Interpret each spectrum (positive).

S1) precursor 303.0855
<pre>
215.069; 100% C13H11O3+ (C3H4O3 lost)
177.054; 85% C10H9O3+
243.064; 85% C14H11O4+ (C2H4O2 lost)
201.054; 67% C12H9O3+
261.075; 61% C14H13O5+ (C2H2O lost)
173.059; 31% C11H9O2+
285.074; 30% C16H13O5+ (H2O lost)
187.075; 16% C12H11O2+
175.075; 12% C11H11O2+
203.033; 8% C11H7O4+
217.085; 6% C13H13O3+ (C3H2O3 lost)
219.064; 6% C12H11O4+ (C4H4O2 lost)
241.085; 6% C15H13O3+ (CH2O3 lost)
245.043; 5% C13H9O5+ (C3H6O lost)
241.042; 4%
239.069; 4%
303.084; 4% C16H15O6+ (precursor)
267.064; 4%
</pre>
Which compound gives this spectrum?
Likely formula C16H14O6 ([M+H]+, ion C16H15O6+). Confidence 1.00. Eluted at 1679 s.
Candidates for C16H14O6 [M+H]+, with the chance of each: EM18, CC1(O)CC(=O)c2c(O)cccc2C1c1cc(=O)cc(O)o1, p=0.24; CC1(O)CC(=O)c2c(Cc3cc(O)cc(=O)o3)cccc2O1, p=0.16; something else, p=0.60

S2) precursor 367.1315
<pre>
239.084; 100% C11H15N2O2S+
168.047; 67% C8H10NOS+
222.058; 61% C11H12NO2S+
194.063; 53% C10H12NOS+
69.034; 41% C4H5O+
130.050; 27% C5H8NO3+
238.089; 25% C12H16NO2S+
152.052; 19% C8H10NS+
170.063; 15% C8H12NOS+
221.073; 14% C11H13N2OS+
281.095; 12% C13H17N2O3S+ (C4H6O2 lost)
88.040; 10% C3H6NO2+
211.089; 8% C10H15N2OS+
162.021; 7% C5H8NO3S+
84.045; 6% C4H6NO+
204.101; 5% C12H14NO2+
206.117; 5% C12H16NO2+
176.052; 4% C10H10NS+
</pre>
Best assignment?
Likely formula C17H22N2O5S ([M+H]+, ion C17H23N2O5S+). Likely class: Carboxylic acids and derivatives. Confidence 0.93. Eluted at 1683 s.

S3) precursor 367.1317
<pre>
239.084; 100% C11H15N2O2S+
222.057; 76% C11H12NO2S+
168.047; 69% C8H10NOS+
194.063; 52% C10H12NOS+
69.034; 48% C4H5O+
238.089; 32% C12H16NO2S+
130.050; 28% C5H8NO3+
152.052; 20% C8H10NS+
170.063; 17% C8H12NOS+
281.094; 12% C13H17N2O3S+ (C4H6O2 lost)
221.072; 12%
84.045; 11% C4H6NO+
211.089; 11% C10H15N2OS+
162.021; 9% C5H8NO3S+
112.039; 8% C5H6NO2+
88.040; 8% C3H6NO2+
220.078; 7% C12H14NOS+
206.117; 7% C12H16NO2+
</pre>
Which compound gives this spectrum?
Likely formula C17H22N2O5S ([M+H]+, ion C17H23N2O5S+). Confidence 0.93. Eluted at 1684 s.

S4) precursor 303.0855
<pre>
177.054; 100% C10H9O3+
243.064; 100% C14H11O4+ (C2H4O2 lost)
215.069; 78% C13H11O3+ (C3H4O3 lost)
201.054; 66% C12H9O3+
261.075; 50% C14H13O5+ (C2H2O lost)
285.074; 37% C16H13O5+ (H2O lost)
173.059; 32% C11H9O2+
175.075; 10% C11H11O2+
187.074; 10% C12H11O2+
203.033; 10% C11H7O4+
241.085; 8% C15H13O3+ (CH2O3 lost)
217.085; 7% C13H13O3+ (C3H2O3 lost)
245.043; 7% C13H9O5+ (C3H6O lost)
267.065; 6% C16H11O4+ (2 H2O lost)
219.065; 6% C12H11O4+ (C4H4O2 lost)
147.044; 4% C9H7O2+
241.042; 4%
111.008; 3%
</pre>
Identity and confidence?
Likely formula C16H14O6 ([M+H]+, ion C16H15O6+). Confidence 1.00. Eluted at 1678 s.
Candidates for C16H14O6 [M+H]+, with the chance of each: EM18, CC1(O)CC(=O)c2c(O)cccc2C1c1cc(=O)cc(O)o1, p=0.24; CC1(O)CC(=O)c2c(Cc3cc(O)cc(=O)o3)cccc2O1, p=0.16; something else, p=0.60

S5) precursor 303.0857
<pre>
215.069; 100% C13H11O3+ (C3H4O3 lost)
261.075; 57% C14H13O5+ (C2H2O lost)
177.054; 41% C10H9O3+
243.064; 41% C14H11O4+ (C2H4O2 lost)
201.054; 30% C12H9O3+
187.075; 16% C12H11O2+
285.074; 16% C16H13O5+ (H2O lost)
173.059; 15% C11H9O2+
175.075; 6% C11H11O2+
267.065; 4%
241.085; 3%
241.042; 3%
203.033; 3%
217.085; 3%
245.043; 3%
303.084; 3% C16H15O6+ (precursor)
159.080; 2%
111.008; 2%
</pre>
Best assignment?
Likely formula C16H14O6 ([M+H]+, ion C16H15O6+). Confidence 1.00. Eluted at 1683 s.
Candidates for C16H14O6 [M+H]+, with the chance of each: EM18, CC1(O)CC(=O)c2c(O)cccc2C1c1cc(=O)cc(O)o1, p=0.24; CC1(O)CC(=O)c2c(Cc3cc(O)cc(=O)o3)cccc2O1, p=0.16; something else, p=0.60

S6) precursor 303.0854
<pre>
177.054; 100% C10H9O3+
243.064; 90% C14H11O4+ (C2H4O2 lost)
201.054; 70% C12H9O3+
215.069; 68% C13H11O3+ (C3H4O3 lost)
261.075; 45% C14H13O5+ (C2H2O lost)
173.059; 31% C11H9O2+
285.075; 30% C16H13O5+ (H2O lost)
175.075; 11% C11H11O2+
187.075; 11% C12H11O2+
203.033; 9% C11H7O4+
241.085; 8% C15H13O3+ (CH2O3 lost)
217.085; 6% C13H13O3+ (C3H2O3 lost)
219.065; 5% C12H11O4+ (C4H4O2 lost)
245.044; 5% C13H9O5+ (C3H6O lost)
111.008; 4%
175.038; 3%
241.043; 3%
267.064; 3%
</pre>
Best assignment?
Likely formula C16H14O6 ([M+H]+, ion C16H15O6+). Confidence 1.00. Eluted at 1677 s.
Candidates for C16H14O6 [M+H]+, with the chance of each: EM18, CC1(O)CC(=O)c2c(O)cccc2C1c1cc(=O)cc(O)o1, p=0.24; CC1(O)CC(=O)c2c(Cc3cc(O)cc(=O)o3)cccc2O1, p=0.16; something else, p=0.60

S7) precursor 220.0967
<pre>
220.096; 100% C12H14NO3+ (precursor)
174.091; 43% C11H12NO+ (CH2O2 lost)
196.060; 33%
162.055; 26% C9H8NO2+ (C3H6O lost)
178.049; 13% C9H8NO3+ (C3H6 lost)
202.085; 11% C12H12NO2+ (H2O lost)
136.075; 8% C8H10NO+ (C4H4O2 lost)
90.055; 8% C3H8NO2+
69.034; 5% C4H5O+
85.029; 4% C4H5O2+
202.057; 4%
156.137; 3%
178.085; 3% C10H12NO2+ (C2H2O lost)
192.810; 3%
160.075; 3% C10H10NO+ (C2H4O2 lost)
172.884; 3%
202.103; 3%
121.946; 3%
</pre>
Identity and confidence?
The ion is C12H14NO3+. Confidence 1.00. Eluted at 1684 s.

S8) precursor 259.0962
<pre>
217.085; 100% C13H13O3+ (C2H2O lost)
201.054; 27% C12H9O3+ (C3H6O lost)
175.075; 14% C11H11O2+ (C4H4O2 lost)
241.085; 10% C15H13O3+ (H2O lost)
173.059; 8% C11H9O2+ (C4H6O2 lost)
259.096; 6% C15H15O4+ (precursor)
199.075; 5% C13H11O2+ (C2H4O2 lost)
152.083; 2%
95.860; 2%
79.912; 2%
61.071; 2%
</pre>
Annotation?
Likely formula C15H14O4 ([M+H]+, ion C15H15O4+). Confidence 0.91. Eluted at 1682 s.

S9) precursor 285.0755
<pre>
201.054; 100% C12H9O3+ (C4H4O2 lost)
173.059; 13% C11H9O2+
285.074; 10% C16H13O5+ (precursor)
243.064; 8% C14H11O4+ (C2H2O lost)
227.033; 5% C13H7O4+ (C3H6O lost)
267.064; 4% C16H11O4+ (H2O lost)
225.054; 1%
</pre>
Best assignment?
The ion is C16H13O5+. Confidence 1.00. Eluted at 1676 s.

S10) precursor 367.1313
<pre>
239.084; 100% C11H15N2O2S+
222.057; 67% C11H12NO2S+
168.047; 55% C8H10NOS+
194.063; 52% C10H12NOS+
69.034; 42% C4H5O+
238.089; 21% C12H16NO2S+
130.050; 20% C5H8NO3+
152.052; 20% C8H10NS+
170.063; 14% C8H12NOS+
281.094; 13% C13H17N2O3S+ (C4H6O2 lost)
211.089; 11% C10H15N2OS+
221.074; 10% C11H13N2OS+
112.039; 6% C5H6NO2+
263.083; 6% C13H15N2O2S+
220.078; 5% C12H14NOS+
176.052; 5% C10H10NS+
84.045; 5% C4H6NO+
206.117; 5% C12H16NO2+
</pre>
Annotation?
Likely formula C17H22N2O5S ([M+H]+, ion C17H23N2O5S+). Confidence 0.93. Eluted at 1679 s.

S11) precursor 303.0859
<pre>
215.069; 100% C13H11O3+ (C3H4O3 lost)
261.075; 58% C14H13O5+ (C2H2O lost)
243.064; 29% C14H11O4+ (C2H4O2 lost)
177.054; 24% C10H9O3+
201.054; 19% C12H9O3+
187.075; 15% C12H11O2+
285.075; 12% C16H13O5+ (H2O lost)
173.059; 8% C11H9O2+
175.075; 6% C11H11O2+
241.043; 5%
303.085; 4% C16H15O6+ (precursor)
203.033; 3%
159.079; 3%
111.008; 2%
219.064; 2%
217.085; 2%
267.064; 2%
245.044; 2%
</pre>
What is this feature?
Likely formula C16H14O6 ([M+H]+, ion C16H15O6+). Confidence 1.00. Eluted at 1684 s.
Candidates for C16H14O6 [M+H]+, with the chance of each: EM18, CC1(O)CC(=O)c2c(O)cccc2C1c1cc(=O)cc(O)o1, p=0.24; CC1(O)CC(=O)c2c(Cc3cc(O)cc(=O)o3)cccc2O1, p=0.16; something else, p=0.60

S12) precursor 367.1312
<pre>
239.084; 100% C11H15N2O2S+
222.057; 63% C11H12NO2S+
168.047; 57% C8H10NOS+
194.063; 54% C10H12NOS+
69.034; 36% C4H5O+
152.052; 21% C8H10NS+
238.089; 20% C12H16NO2S+
170.063; 17% C8H12NOS+
130.050; 17% C5H8NO3+
221.073; 16% C11H13N2OS+
281.094; 15% C13H17N2O3S+ (C4H6O2 lost)
211.089; 12% C10H15N2OS+
263.083; 6% C13H15N2O2S+
220.079; 5% C12H14NOS+
112.040; 5% C5H6NO2+
84.045; 5% C4H6NO+
162.022; 5% C5H8NO3S+
176.053; 4% C10H10NS+
</pre>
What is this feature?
Likely formula C17H22N2O5S ([M+H]+, ion C17H23N2O5S+). Confidence 0.93. Eluted at 1678 s.

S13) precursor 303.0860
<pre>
215.069; 100% C13H11O3+ (C3H4O3 lost)
261.075; 55% C14H13O5+ (C2H2O lost)
243.064; 17% C14H11O4+ (C2H4O2 lost)
187.075; 16% C12H11O2+
177.054; 11% C10H9O3+
201.054; 8% C12H9O3+
285.074; 8% C16H13O5+ (H2O lost)
173.059; 4%
241.043; 4%
303.085; 4% C16H15O6+ (precursor)
175.074; 3%
159.079; 3%
267.064; 2%
111.007; 2%
239.069; 2%
203.033; 1%
239.026; 1%
219.064; 1%
</pre>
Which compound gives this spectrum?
Likely formula C16H14O6 ([M+H]+, ion C16H15O6+). Confidence 0.96. Eluted at 1687 s.

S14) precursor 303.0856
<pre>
215.069; 100% C13H11O3+ (C3H4O3 lost)
261.075; 57% C14H13O5+ (C2H2O lost)
177.054; 57% C10H9O3+
243.064; 55% C14H11O4+ (C2H4O2 lost)
201.054; 40% C12H9O3+
285.074; 22% C16H13O5+ (H2O lost)
173.059; 19% C11H9O2+
187.075; 18% C12H11O2+
175.075; 8% C11H11O2+
203.033; 5% C11H7O4+
217.085; 5% C13H13O3+ (C3H2O3 lost)
241.085; 5% C15H13O3+ (CH2O3 lost)
241.042; 4%
219.064; 4%
303.085; 3% C16H15O6+ (precursor)
245.044; 3%
159.080; 3%
267.064; 3%
</pre>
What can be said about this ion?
Likely formula C16H14O6 ([M+H]+, ion C16H15O6+). Confidence 1.00. Eluted at 1682 s.
Candidates for C16H14O6 [M+H]+, with the chance of each: EM18, CC1(O)CC(=O)c2c(O)cccc2C1c1cc(=O)cc(O)o1, p=0.24; CC1(O)CC(=O)c2c(Cc3cc(O)cc(=O)o3)cccc2O1, p=0.16; something else, p=0.60

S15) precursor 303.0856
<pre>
215.069; 100% C13H11O3+ (C3H4O3 lost)
177.054; 77% C10H9O3+
243.064; 76% C14H11O4+ (C2H4O2 lost)
261.075; 66% C14H13O5+ (C2H2O lost)
201.054; 55% C12H9O3+
285.075; 30% C16H13O5+ (H2O lost)
173.059; 24% C11H9O2+
187.074; 14% C12H11O2+
175.075; 9% C11H11O2+
203.032; 8% C11H7O4+
241.086; 6% C15H13O3+ (CH2O3 lost)
217.085; 6% C13H13O3+ (C3H2O3 lost)
267.064; 5% C16H11O4+ (2 H2O lost)
241.042; 4%
219.064; 4%
245.044; 4%
111.008; 4%
303.085; 3% C16H15O6+ (precursor)
</pre>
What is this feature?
Likely formula C16H14O6 ([M+H]+, ion C16H15O6+). Confidence 1.00. Eluted at 1681 s.
Candidates for C16H14O6 [M+H]+, with the chance of each: EM18, CC1(O)CC(=O)c2c(O)cccc2C1c1cc(=O)cc(O)o1, p=0.24; CC1(O)CC(=O)c2c(Cc3cc(O)cc(=O)o3)cccc2O1, p=0.16; something else, p=0.60

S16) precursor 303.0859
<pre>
215.069; 100% C13H11O3+ (C3H4O3 lost)
261.075; 55% C14H13O5+ (C2H2O lost)
243.064; 23% C14H11O4+ (C2H4O2 lost)
187.075; 17% C12H11O2+
177.054; 17% C10H9O3+
201.054; 14% C12H9O3+
285.075; 9% C16H13O5+ (H2O lost)
173.059; 6% C11H9O2+
175.075; 5% C11H11O2+
241.042; 4%
303.085; 4% C16H15O6+ (precursor)
159.080; 2%
267.064; 2%
203.033; 2%
111.008; 2%
239.069; 1%
219.063; 1%
241.084; 1%
</pre>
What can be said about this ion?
Likely formula C16H14O6 ([M+H]+, ion C16H15O6+). Confidence 0.95. Eluted at 1686 s.

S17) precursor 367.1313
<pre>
239.084; 100% C11H15N2O2S+
222.057; 69% C11H12NO2S+
168.047; 67% C8H10NOS+
194.063; 54% C10H12NOS+
69.034; 39% C4H5O+
238.089; 22% C12H16NO2S+
170.063; 19% C8H12NOS+
130.050; 18% C5H8NO3+
152.052; 17% C8H10NS+
281.094; 16% C13H17N2O3S+ (C4H6O2 lost)
221.074; 13% C11H13N2OS+
211.089; 13% C10H15N2OS+
112.039; 7% C5H6NO2+
88.040; 6% C3H6NO2+
220.078; 5% C12H14NOS+
150.037; 4% C8H8NS+
263.084; 4% C13H15N2O2S+
84.045; 4% C4H6NO+
</pre>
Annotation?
Likely formula C17H22N2O5S ([M+H]+, ion C17H23N2O5S+). Confidence 0.93. Eluted at 1680 s.

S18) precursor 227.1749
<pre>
86.097; 100% C5H12N+
227.175; 52% C12H23N2O2+ (precursor)
111.080; 44% C7H11O+
154.159; 34% C10H20N+ (C2H3NO2 lost)
153.054; 30%
199.180; 27% C11H23N2O+ (CO lost)
117.054; 26%
209.114; 25%
171.065; 24%
69.070; 23% C5H9+
143.033; 21%
182.153; 20% C11H20NO+ (CH3NO lost)
83.086; 18% C6H11+
93.070; 14% C7H9+
114.091; 13% C6H12NO+
199.074; 12%
121.101; 11% C9H13+
81.070; 10% C6H9+
</pre>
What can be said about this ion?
Likely formula C12H22N2O2 ([M+H]+, ion C12H23N2O2+). Confidence 0.99. Eluted at 1686 s.
Candidates for C12H22N2O2 [M+H]+, with the chance of each: Cyclo(L-leucyl-leucyl), CC(C)CC1NC(=O)C(CC(C)C)NC1=O, p=0.16; Cyclo-(Leu-Ile), CCC(C)C1N=C(O)C(CC(C)C)N=C1O, p=0.07; cyclo(L-isoleucyl-isoleucyl), CCC(C)C1NC(=O)C(C(C)CC)NC1=O, p=0.03; something else, p=0.74

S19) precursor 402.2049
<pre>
86.097; 100% C5H12N+
116.071; 40% C5H10NO2+
128.107; 19% C7H14NO+
229.154; 6% C11H21N2O3+
174.058; 6% C7H12NO2S+
70.066; 6% C4H8N+
146.063; 5% C6H12NOS+
104.053; 4%
69.071; 3%
215.136; 2%
98.060; 2%
228.926; 2%
372.983; 2%
243.132; 2%
</pre>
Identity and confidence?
Likely formula C18H31N3O5S ([M+H]+, ion C18H32N3O5S+). Likely class: Carboxylic acids and derivatives. Confidence 0.96. Eluted at 1680 s.
Candidates for C18H31N3O5S [M+H]+, with the chance of each: CCC(C)C(NC(=O)C(CCSC)NC(C)=O)C(=O)N1CCCC1C(=O)O (in silico), p=0.20; CSCCC(NC(C)=O)C(=O)NC(CC(C)C)C(=O)N1CCCC1C(=O)O (in silico), p=0.03; something else, p=0.77

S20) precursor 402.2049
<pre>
86.097; 100% C5H12N+
116.071; 40% C5H10NO2+
128.107; 13% C7H14NO+
174.057; 7% C7H12NO2S+
146.063; 5% C6H12NOS+
70.066; 5% C4H8N+
229.154; 4% C11H21N2O3+
239.117; 3%
104.053; 2%
69.070; 2%
180.868; 2%
133.161; 1%
281.274; 1%
304.881; 1%
91.106; 1%
79.004; 1%
56.050; 1%
</pre>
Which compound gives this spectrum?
Likely formula C18H31N3O5S ([M+H]+, ion C18H32N3O5S+). Likely class: Carboxylic acids and derivatives. Confidence 0.96. Eluted at 1678 s.
Candidates for C18H31N3O5S [M+H]+, with the chance of each: CCC(C)C(NC(=O)C(CCSC)NC(C)=O)C(=O)N1CCCC1C(=O)O (in silico), p=0.20; CSCCC(NC(C)=O)C(=O)NC(CC(C)C)C(=O)N1CCCC1C(=O)O (in silico), p=0.03; something else, p=0.77

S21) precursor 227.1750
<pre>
86.097; 100% C5H12N+
227.174; 55% C12H23N2O2+ (precursor)
111.081; 46% C7H11O+
154.159; 37% C10H20N+ (C2H3NO2 lost)
153.054; 33%
209.114; 29%
117.054; 28%
199.180; 28% C11H23N2O+ (CO lost)
171.064; 27%
69.071; 24% C5H9+
143.034; 22%
182.153; 22% C11H20NO+ (CH3NO lost)
93.070; 19% C7H9+
99.044; 17% C5H7O2+
83.086; 15% C6H11+
114.091; 14% C6H12NO+
199.075; 13%
95.086; 12% C7H11+
</pre>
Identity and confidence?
Likely formula C12H22N2O2 ([M+H]+, ion C12H23N2O2+). Confidence 0.98. Eluted at 1685 s.
Candidates for C12H22N2O2 [M+H]+, with the chance of each: Cyclo(L-leucyl-leucyl), CC(C)CC1NC(=O)C(CC(C)C)NC1=O, p=0.16; Cyclo-(Leu-Ile), CCC(C)C1N=C(O)C(CC(C)C)N=C1O, p=0.07; cyclo(L-isoleucyl-isoleucyl), CCC(C)C1NC(=O)C(C(C)CC)NC1=O, p=0.03; something else, p=0.74

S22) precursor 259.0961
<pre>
217.085; 100% C13H13O3+ (C2H2O lost)
201.054; 22% C12H9O3+ (C3H6O lost)
175.074; 11% C11H11O2+ (C4H4O2 lost)
241.084; 9% C15H13O3+ (H2O lost)
259.095; 9% C15H15O4+ (precursor)
173.059; 7% C11H9O2+ (C4H6O2 lost)
199.074; 7% C13H11O2+ (C2H4O2 lost)
213.088; 2%
168.826; 2%
100.076; 2%
215.050; 2%
121.114; 2%
</pre>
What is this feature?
The ion is C15H15O4+. Confidence 0.97. Eluted at 1680 s.

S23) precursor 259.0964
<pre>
217.085; 100% C13H13O3+ (C2H2O lost)
201.054; 40% C12H9O3+ (C3H6O lost)
173.059; 19% C11H9O2+ (C4H6O2 lost)
259.096; 12% C15H15O4+ (precursor)
175.075; 9% C11H11O2+ (C4H4O2 lost)
199.074; 8% C13H11O2+ (C2H4O2 lost)
241.085; 7% C15H13O3+ (H2O lost)
191.086; 4%
59.015; 2%
</pre>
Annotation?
Likely formula C15H14O4 ([M+H]+, ion C15H15O4+). Confidence 0.92. Eluted at 1686 s.
Candidates for C15H14O4 [M+H]+, with the chance of each: CC(=O)CC(=O)Cc1cccc2oc(C)cc(=O)c12 (in silico), p=0.16; something else, p=0.84

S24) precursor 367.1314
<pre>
239.084; 100% C11H15N2O2S+
222.057; 62% C11H12NO2S+
168.047; 60% C8H10NOS+
194.063; 52% C10H12NOS+
69.034; 36% C4H5O+
238.089; 26% C12H16NO2S+
130.050; 20% C5H8NO3+
152.052; 20% C8H10NS+
170.063; 17% C8H12NOS+
221.074; 15% C11H13N2OS+
281.094; 11% C13H17N2O3S+ (C4H6O2 lost)
211.089; 11% C10H15N2OS+
88.040; 6% C3H6NO2+
176.052; 5% C10H10NS+
162.021; 5% C5H8NO3S+
84.045; 5% C4H6NO+
220.078; 5% C12H14NOS+
112.039; 5% C5H6NO2+
</pre>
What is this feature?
Likely formula C17H22N2O5S ([M+H]+, ion C17H23N2O5S+). Likely class: Carboxylic acids and derivatives. Confidence 0.93. Eluted at 1682 s.

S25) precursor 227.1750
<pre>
86.097; 100% C5H12N+
227.175; 58% C12H23N2O2+ (precursor)
111.081; 47% C7H11O+
154.158; 36% C10H20N+ (C2H3NO2 lost)
171.065; 31%
153.054; 30%
199.179; 30% C11H23N2O+ (CO lost)
69.071; 29% C5H9+
209.114; 27%
143.033; 26%
182.153; 23% C11H20NO+ (CH3NO lost)
117.055; 22%
93.070; 22% C7H9+
83.086; 18% C6H11+
95.086; 14% C7H11+
141.054; 13%
199.075; 12%
99.044; 12% C5H7O2+
</pre>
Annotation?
Likely formula C12H22N2O2 ([M+H]+, ion C12H23N2O2+). Confidence 0.98. Eluted at 1684 s.
Candidates for C12H22N2O2 [M+H]+, with the chance of each: Cyclo(L-leucyl-leucyl), CC(C)CC1NC(=O)C(CC(C)C)NC1=O, p=0.16; Cyclo-(Leu-Ile), CCC(C)C1N=C(O)C(CC(C)C)N=C1O, p=0.07; cyclo(L-isoleucyl-isoleucyl), CCC(C)C1NC(=O)C(C(C)CC)NC1=O, p=0.03; something else, p=0.74

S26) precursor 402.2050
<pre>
86.097; 100% C5H12N+
116.070; 43% C5H10NO2+
128.107; 20% C7H14NO+
70.066; 6%
146.063; 6% C6H12NOS+
174.058; 4% C7H12NO2S+
229.156; 3%
104.053; 3%
227.065; 2%
69.071; 2%
308.359; 2%
90.110; 2%
215.850; 2%
</pre>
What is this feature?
Likely formula C18H31N3O5S ([M+H]+, ion C18H32N3O5S+). Confidence 0.96. Eluted at 1681 s.
Candidates for C18H31N3O5S [M+H]+, with the chance of each: CCC(C)C(NC(=O)C(CCSC)NC(C)=O)C(=O)N1CCCC1C(=O)O (in silico), p=0.20; CSCCC(NC(C)=O)C(=O)NC(CC(C)C)C(=O)N1CCCC1C(=O)O (in silico), p=0.03; something else, p=0.77

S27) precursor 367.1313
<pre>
239.084; 100% C11H15N2O2S+
222.057; 66% C11H12NO2S+
168.047; 63% C8H10NOS+
194.063; 52% C10H12NOS+
69.034; 38% C4H5O+
130.050; 19% C5H8NO3+
152.052; 19% C8H10NS+
238.088; 17% C12H16NO2S+
170.063; 17% C8H12NOS+
281.095; 14% C13H17N2O3S+ (C4H6O2 lost)
211.089; 12% C10H15N2OS+
221.073; 11% C11H13N2OS+
112.039; 7% C5H6NO2+
162.021; 5% C5H8NO3S+
263.083; 5% C13H15N2O2S+
88.040; 5% C3H6NO2+
176.052; 4% C10H10NS+
150.037; 4% C8H8NS+
</pre>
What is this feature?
Likely formula C17H22N2O5S ([M+H]+, ion C17H23N2O5S+). Likely class: Carboxylic acids and derivatives. Confidence 0.93. Eluted at 1677 s.

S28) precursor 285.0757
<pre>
201.054; 100% C12H9O3+ (C4H4O2 lost)
173.059; 13% C11H9O2+
285.075; 10% C16H13O5+ (precursor)
243.064; 9% C14H11O4+ (C2H2O lost)
227.033; 5% C13H7O4+ (C3H6O lost)
267.064; 4% C16H11O4+ (H2O lost)
225.054; 1%
</pre>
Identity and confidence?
The ion is C16H13O5+. Confidence 1.00. Eluted at 1687 s.

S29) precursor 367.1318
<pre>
239.084; 100% C11H15N2O2S+
168.047; 76% C8H10NOS+
222.057; 64% C11H12NO2S+
194.063; 57% C10H12NOS+
69.034; 37% C4H5O+
238.089; 33% C12H16NO2S+
130.050; 33% C5H8NO3+
152.053; 22% C8H10NS+
221.073; 19% C11H13N2OS+
170.063; 13% C8H12NOS+
281.093; 12% C16H13N2O3+ (CH10O2S lost)
84.045; 11% C4H6NO+
220.078; 10% C12H14NOS+
204.101; 9% C12H14NO2+
236.073; 9% C12H14NO2S+
211.089; 9% C10H15N2OS+
88.040; 8% C3H6NO2+
162.022; 8% C5H8NO3S+
</pre>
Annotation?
Likely formula C17H22N2O5S ([M+H]+, ion C17H23N2O5S+). Confidence 0.93. Eluted at 1686 s.

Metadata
Sample origin: Streptomyces coelicolor
Mass spectrometer: Diones UltiMate 3000
Preparation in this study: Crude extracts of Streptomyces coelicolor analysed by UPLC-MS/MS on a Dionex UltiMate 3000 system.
Data set: Streptomyces data August 2019
Tags: Streptomyces
Accession: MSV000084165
